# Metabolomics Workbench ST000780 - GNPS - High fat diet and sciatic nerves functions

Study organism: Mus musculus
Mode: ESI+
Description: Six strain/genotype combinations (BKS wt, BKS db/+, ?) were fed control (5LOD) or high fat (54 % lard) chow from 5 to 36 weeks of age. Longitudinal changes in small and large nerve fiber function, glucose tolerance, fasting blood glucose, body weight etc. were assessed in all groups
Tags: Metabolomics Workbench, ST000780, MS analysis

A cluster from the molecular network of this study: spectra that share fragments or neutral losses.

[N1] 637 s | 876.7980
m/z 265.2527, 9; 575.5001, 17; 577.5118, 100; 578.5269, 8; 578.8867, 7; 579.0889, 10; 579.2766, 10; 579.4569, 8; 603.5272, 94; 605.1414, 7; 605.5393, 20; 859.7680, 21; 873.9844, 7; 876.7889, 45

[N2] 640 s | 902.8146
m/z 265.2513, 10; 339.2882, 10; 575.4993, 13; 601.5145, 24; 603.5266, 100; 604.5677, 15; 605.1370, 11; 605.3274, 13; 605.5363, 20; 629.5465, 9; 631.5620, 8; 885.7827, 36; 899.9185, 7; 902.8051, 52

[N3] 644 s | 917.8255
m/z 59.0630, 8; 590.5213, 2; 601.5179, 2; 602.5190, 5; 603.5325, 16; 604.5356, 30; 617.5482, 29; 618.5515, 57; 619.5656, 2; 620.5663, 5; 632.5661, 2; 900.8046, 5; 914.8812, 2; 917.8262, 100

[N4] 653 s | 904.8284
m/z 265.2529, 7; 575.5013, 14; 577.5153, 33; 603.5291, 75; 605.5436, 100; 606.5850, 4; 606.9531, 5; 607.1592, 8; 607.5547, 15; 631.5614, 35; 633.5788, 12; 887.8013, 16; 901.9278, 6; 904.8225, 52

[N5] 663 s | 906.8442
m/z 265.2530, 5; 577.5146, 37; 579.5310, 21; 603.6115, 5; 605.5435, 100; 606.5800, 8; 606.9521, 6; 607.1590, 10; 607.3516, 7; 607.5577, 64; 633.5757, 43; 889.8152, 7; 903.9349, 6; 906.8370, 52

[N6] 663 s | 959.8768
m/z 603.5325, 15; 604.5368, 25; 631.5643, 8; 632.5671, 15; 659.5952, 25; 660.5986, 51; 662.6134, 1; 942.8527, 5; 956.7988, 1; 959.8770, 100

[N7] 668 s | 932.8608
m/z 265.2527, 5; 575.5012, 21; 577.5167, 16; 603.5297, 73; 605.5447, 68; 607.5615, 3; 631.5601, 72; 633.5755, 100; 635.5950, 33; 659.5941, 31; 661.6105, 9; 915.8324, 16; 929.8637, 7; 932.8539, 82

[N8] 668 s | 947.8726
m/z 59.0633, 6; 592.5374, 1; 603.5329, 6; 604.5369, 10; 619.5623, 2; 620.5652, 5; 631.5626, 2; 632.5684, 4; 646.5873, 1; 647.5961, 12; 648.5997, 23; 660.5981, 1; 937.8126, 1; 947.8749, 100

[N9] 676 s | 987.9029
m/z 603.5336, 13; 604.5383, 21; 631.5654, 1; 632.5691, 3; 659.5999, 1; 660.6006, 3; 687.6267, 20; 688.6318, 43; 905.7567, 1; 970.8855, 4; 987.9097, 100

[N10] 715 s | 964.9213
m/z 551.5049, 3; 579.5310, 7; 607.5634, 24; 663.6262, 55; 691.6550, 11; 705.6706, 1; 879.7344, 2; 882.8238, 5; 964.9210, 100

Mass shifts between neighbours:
N4 to N7: +28.0323, +C2H4
N7 to N6: +27.0161, +CHN
N5 to N7: +26.0165, +C2H2
N2 to N4: +2.0138, +H2
N1 to N4: +28.0304, +C2H4
N6 to N9: +28.0261, +C2H4
N3 to N6: +42.0513, +C3H6
N8 to N6: +12.0043, +C
N5 to N10: +58.0770, +C4H10

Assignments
N7: Fragment formulas: 635.5950 C41H79O4+, 575.5012 C37H67O4+. triacylglycerol; TG 56:2; C59H110O6; [M+NH4]+.
N4: Level 3: TG 54:2 | C57H106O6 | [M+NH4]+.
N6: Best ion formula, uncertain: C60H115N2O6+. Another ion of the same compound would help confirm this.
N5: Formula only (level 4): ion C57H112NO6+; adduct uncertain.
N2: Formula only (level 4): ion C57H108NO6+; adduct uncertain.
N1: Composition C55H106NO6+; not identified further.
N9: Composition C62H119N2O6+; not identified further. Another ion of the same compound would help confirm this.
N3: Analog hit: TG 53:3 | [M+NH4]+ | delta +29.0265 | +CH3N. 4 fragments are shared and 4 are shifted. Likely C57H105NO6, observed as [M+NH4]+. The link is tentative.
N8: Level 4: C59H115N2O6+.
N10: Lipid: TG 58:0 (C61H118O6, [M+NH4]+). Sum composition; the individual chains are not resolved.
